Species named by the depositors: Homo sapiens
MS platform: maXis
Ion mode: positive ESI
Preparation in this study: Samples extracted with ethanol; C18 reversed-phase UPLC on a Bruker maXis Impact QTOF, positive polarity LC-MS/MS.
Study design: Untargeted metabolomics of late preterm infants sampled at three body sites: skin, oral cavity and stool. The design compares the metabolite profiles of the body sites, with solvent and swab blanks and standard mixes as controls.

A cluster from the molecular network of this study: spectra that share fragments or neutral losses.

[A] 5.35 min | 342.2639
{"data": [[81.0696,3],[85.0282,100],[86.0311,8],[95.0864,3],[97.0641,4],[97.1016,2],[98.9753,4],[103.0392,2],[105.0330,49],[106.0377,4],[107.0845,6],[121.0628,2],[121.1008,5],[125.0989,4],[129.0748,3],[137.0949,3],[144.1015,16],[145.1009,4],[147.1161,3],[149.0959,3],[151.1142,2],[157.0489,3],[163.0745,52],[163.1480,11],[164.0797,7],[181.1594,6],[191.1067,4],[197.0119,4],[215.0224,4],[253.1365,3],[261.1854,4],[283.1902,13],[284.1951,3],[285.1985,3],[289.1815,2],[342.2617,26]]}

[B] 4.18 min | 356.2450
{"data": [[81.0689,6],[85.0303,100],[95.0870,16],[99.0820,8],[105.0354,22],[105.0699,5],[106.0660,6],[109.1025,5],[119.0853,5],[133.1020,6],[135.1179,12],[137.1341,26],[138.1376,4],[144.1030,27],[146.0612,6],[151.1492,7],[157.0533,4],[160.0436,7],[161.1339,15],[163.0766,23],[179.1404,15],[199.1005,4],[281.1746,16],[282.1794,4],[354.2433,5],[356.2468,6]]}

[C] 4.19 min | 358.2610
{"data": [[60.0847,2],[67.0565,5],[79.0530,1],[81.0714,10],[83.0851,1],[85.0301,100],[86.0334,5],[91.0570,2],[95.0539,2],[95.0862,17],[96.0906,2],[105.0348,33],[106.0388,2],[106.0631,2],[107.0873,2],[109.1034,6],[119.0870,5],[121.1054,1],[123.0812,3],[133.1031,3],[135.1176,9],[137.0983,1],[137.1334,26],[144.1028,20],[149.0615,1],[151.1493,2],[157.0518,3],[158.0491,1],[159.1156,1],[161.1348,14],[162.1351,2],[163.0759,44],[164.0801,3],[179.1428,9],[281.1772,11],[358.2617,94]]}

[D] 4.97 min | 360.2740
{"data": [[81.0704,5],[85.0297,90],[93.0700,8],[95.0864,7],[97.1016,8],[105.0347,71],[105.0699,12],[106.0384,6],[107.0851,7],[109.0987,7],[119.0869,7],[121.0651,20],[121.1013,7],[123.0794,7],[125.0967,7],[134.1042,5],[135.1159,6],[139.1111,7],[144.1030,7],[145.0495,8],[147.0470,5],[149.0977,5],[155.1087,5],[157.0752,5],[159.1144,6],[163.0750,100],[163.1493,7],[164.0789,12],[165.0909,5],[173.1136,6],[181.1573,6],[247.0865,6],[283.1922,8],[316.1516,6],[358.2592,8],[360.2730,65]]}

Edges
C - B: 2.0160 (+H2)
D - C: 2.0130 (+H2)
C - A: 15.9971 (+O)

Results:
C: Fragment formulas: 163.0759 C10H11O2+, 144.1028 C7H14NO2+, 137.1334 C10H17+, 105.0348 C7H5O+, 95.0862 C7H11+, 85.0301 C4H5O2+. Fragments are those of a acylcarnitine. Mass fits CAR 12:1;O, C19H35NO5, as [M+H]+. The places of the oxygens and of any double bond are not determined.
B: CAR 12:2;O, C19H33NO5, [M+H]+; acylcarnitine by its class-specific fragments. Only the carbons, unsaturation and extra oxygens of the chain are known.
D: Peaks explained: 163.0750 C10H11O2+, 121.0651 C8H9O+, 105.0699 C8H9+, 105.0347 C7H5O+, 93.0700 C7H9+, 85.0297 C4H5O2+. CAR 12:0;O, C19H37NO5, [M+H]+; acylcarnitine by its class-specific fragments.
A: Assigned ions: 163.0745 C10H11O2+, 144.1015 C7H14NO2+, 105.0330 C7H5O+, 85.0282 C4H5O2+. [M+H]+ of CAR 12:1, C19H35NO4 (rule-based lipid annotation). Double-bond position and branching are not determined.
